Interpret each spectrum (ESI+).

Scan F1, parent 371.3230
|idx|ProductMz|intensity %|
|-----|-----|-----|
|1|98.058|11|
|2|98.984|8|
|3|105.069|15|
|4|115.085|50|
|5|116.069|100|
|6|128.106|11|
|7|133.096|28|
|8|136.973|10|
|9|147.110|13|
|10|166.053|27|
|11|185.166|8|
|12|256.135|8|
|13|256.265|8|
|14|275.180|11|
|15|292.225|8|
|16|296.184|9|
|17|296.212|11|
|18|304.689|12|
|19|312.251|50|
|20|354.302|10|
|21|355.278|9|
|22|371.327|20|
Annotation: The ion is C21H43N2O3+. Confidence 0.92. Eluted at 606 s.
Assigned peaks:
98.058 C5H8NO+
105.069 C8H9+
115.085 C5H11N2O+
116.069 C5H10NO2+
128.106 C7H14NO+
185.166 C10H21N2O+ (C11H22O2 lost)
256.265 C16H34NO+ (C5H9NO2 lost)
312.251 C18H34NO3+ (C3H9N lost)
354.302 C21H40NO3+ (NH3 lost)
371.327 C21H43N2O3+ (precursor)

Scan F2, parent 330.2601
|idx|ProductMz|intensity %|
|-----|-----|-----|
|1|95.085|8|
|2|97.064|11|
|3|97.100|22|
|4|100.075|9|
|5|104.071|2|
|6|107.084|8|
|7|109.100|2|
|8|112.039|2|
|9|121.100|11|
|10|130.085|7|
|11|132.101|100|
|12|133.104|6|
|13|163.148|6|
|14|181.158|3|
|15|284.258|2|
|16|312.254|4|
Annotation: Likely formula C18H35NO4 ([M+H]+, ion C18H36NO4+). Confidence 0.91. Eluted at 584 s.
Chance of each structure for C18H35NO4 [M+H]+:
3-hydroxylauroyl leucine, CCCCCCCCCC(O)CC(=O)NC(CC(C)C)C(=O)O (in silico) (18%)
none of these (82%)
Assigned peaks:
95.085 C7H11+
97.064 C6H9O+
97.100 C7H13+
100.075 C5H10NO+
107.084 C8H11+
121.100 C9H13+
130.085 C6H12NO2+
132.101 C6H14NO2+ (C12H22O2 lost)
163.148 C12H19+ (C6H17NO4 lost)

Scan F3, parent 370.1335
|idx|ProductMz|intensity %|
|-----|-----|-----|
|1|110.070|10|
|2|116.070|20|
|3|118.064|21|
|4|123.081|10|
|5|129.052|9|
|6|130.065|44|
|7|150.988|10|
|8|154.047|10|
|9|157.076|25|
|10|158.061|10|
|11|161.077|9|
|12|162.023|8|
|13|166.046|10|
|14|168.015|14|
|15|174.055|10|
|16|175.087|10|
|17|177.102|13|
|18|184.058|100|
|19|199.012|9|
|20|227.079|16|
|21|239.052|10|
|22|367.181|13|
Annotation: Likely formula C17H21N3O5 ([M+Na]+, ion C17H21N3NaO5+). This ion alone may not settle the call. Confidence 0.91. Eluted at 282 s.
Assigned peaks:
116.070 C5H10NO2+
123.081 C8H11O+
130.065 C9H8N+
157.076 C10H9N2+
158.061 C10H8NO+
174.055 C10H8NO2+ (C7H13N2NaO3 lost)
175.087 C10H11N2O+ (C7H10NNaO4 lost)

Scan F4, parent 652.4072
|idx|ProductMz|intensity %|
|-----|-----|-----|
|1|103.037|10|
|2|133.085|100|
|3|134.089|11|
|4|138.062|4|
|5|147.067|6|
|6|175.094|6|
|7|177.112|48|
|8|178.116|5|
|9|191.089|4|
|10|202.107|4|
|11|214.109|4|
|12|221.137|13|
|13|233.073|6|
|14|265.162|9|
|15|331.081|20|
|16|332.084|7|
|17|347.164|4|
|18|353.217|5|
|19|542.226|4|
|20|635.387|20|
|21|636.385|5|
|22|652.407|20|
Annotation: Likely formula C28H58O15 ([M+NH4]+, ion C28H62NO15+). Confidence 0.94. Eluted at 313 s.
Chance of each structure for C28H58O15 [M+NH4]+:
HO-PEG14-OH, OCCOCCOCCOCCOCCOCCOCCOCCOCCOCCOCCOCCOCCOCCO (30%)
none of these (70%)
Assigned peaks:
103.037 C4H7O3+
175.094 C8H15O4+
191.089 C8H15O5+
202.107 C9H16NO4+
221.137 C10H21O5+
265.162 C12H25O6+
347.164 C23H23O3+
635.387 C28H59O15+ (NH3 lost)
652.407 C28H62NO15+ (precursor)

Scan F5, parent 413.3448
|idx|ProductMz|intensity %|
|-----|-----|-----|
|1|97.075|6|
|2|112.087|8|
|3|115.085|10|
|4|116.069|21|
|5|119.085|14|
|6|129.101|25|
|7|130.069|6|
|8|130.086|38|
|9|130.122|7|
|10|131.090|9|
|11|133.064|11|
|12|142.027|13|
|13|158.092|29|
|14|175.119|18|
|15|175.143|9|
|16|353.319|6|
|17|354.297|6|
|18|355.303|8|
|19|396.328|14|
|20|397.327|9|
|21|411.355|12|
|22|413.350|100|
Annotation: Likely formula C22H44N4O3 ([M+H]+, ion C22H45N4O3+). Confidence 0.93. Eluted at 595 s.
Chance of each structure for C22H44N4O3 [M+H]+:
C16:0 N-Acyl Arginine, CCCCCCCCCCCCCCCC(=O)NC(CCCN=C(N)N)C(=O)O (8%)
CCCCCCCCCCCCCCCC(=O)N(CCCC(N)C(=O)O)C(=N)N (4%)
none of these (88%)
Assigned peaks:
97.075 C5H9N2+
112.087 C5H10N3+
115.085 C5H11N2O+
116.069 C5H10NO2+
119.085 C9H11+
129.101 C6H13N2O+
130.086 C6H12NO2+
130.122 C7H16NO+
133.064 C9H9O+
158.092 C6H12N3O2+
175.119 C6H15N4O2+
175.143 C8H19N2O2+
354.297 C21H40NO3+ (CH5N3 lost)
355.303 C19H39N4O2+ (C3H6O lost)
413.350 C22H45N4O3+ (precursor)

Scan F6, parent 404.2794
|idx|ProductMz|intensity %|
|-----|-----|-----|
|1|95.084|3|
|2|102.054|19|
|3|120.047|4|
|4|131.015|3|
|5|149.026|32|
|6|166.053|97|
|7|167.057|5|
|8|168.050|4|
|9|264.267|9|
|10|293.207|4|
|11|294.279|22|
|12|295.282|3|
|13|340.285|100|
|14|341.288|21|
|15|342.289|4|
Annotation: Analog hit: Met-C16:0 | CCCCCCCCCCCCCCCC(=O)NC(CCSC)C(=O)O | [M+H]+ | delta +15.9949 | +O. Ion C21H42NO4S+, neutral C21H41NO4S. Most simply an extra oxygen (hydroxylated or oxidized form), position undetermined. Treat the relationship as a lead only. Eluted at 677 s.
Assigned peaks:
95.084 C7H11+
102.054 C4H8NO2+
120.047 C4H10NOS+
149.026 C5H9O3S+
166.053 C5H12NO3S+
264.267 C18H34N+ (C3H8O4S lost)
294.279 C19H36NO+ (C2H6O3S lost)
340.285 C20H38NO3+ (CH4OS lost)

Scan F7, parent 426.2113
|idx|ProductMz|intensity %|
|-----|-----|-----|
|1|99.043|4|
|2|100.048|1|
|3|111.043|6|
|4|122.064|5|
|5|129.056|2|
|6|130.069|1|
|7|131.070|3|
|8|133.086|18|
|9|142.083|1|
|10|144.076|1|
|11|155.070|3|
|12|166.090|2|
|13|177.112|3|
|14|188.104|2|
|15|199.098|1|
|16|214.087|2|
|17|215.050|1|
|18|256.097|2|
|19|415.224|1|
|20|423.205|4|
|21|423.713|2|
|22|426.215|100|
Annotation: No confident match or formula. Eluted at 329 s.

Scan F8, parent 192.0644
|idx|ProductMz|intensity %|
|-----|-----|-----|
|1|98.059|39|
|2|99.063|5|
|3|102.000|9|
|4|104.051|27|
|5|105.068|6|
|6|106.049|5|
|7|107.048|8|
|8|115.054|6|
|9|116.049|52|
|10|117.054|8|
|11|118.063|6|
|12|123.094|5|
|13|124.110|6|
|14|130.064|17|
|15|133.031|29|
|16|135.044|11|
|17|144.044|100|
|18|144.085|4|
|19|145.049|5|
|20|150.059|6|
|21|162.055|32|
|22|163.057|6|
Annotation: Likely formula C10H9NO3 ([M+H]+, ion C10H10NO3+). Confidence 0.85. Eluted at 115 s.
Assigned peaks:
105.068 C8H9+ (C2HNO3 lost)
107.048 C7H7O+ (C3H3NO2 lost)
115.054 C9H7+ (CH3NO3 lost)
116.049 C8H6N+ (C2H4O3 lost)
118.063 C8H8N+ (C2H2O3 lost)
130.064 C9H8N+ (CH2O3 lost)
135.044 C8H7O2+ (C2H3NO lost)
144.044 C9H6NO+ (CH4O2 lost)
162.055 C9H8NO2+ (CH2O lost)

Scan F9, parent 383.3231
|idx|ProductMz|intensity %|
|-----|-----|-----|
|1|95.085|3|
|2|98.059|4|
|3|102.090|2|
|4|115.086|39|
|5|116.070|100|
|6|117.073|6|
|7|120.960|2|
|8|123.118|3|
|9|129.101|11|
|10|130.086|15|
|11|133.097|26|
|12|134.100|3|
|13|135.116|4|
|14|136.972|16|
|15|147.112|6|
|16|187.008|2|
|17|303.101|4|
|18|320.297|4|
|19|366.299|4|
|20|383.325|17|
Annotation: Likely formula C22H42N2O3 ([M+H]+, ion C22H43N2O3+). Confidence 0.95. Eluted at 594 s.
Assigned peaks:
115.086 C5H11N2O+
116.070 C5H10NO2+
129.101 C6H13N2O+
130.086 C6H12NO2+
147.112 C6H15N2O2+
383.325 C22H43N2O3+ (precursor)

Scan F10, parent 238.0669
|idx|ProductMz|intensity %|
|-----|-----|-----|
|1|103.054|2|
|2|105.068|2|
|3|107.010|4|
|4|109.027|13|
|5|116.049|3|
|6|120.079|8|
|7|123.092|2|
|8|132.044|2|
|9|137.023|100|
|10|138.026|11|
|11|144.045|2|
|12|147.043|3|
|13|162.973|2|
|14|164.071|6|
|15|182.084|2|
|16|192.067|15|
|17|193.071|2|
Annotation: The ion is C11H12NO5+. Confidence 1.00. Eluted at 290 s.
Assigned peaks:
109.027 C6H5O2+ (C5H7NO3 lost)
120.079 C8H10N+ (C3H2O5 lost)
137.023 C7H5O3+ (C4H7NO2 lost)
164.071 C9H10NO2+ (C2H2O3 lost)

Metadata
Species: Photorhabdus or Xenorhabdus
MS platform: impact
Preparation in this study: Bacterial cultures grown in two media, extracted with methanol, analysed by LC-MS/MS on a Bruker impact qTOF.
Extract: methanol
Material: bacterial culture extract
Method: Bruker impact qTOF LC-MS/MS
Study: PhotoXeno Thai screen
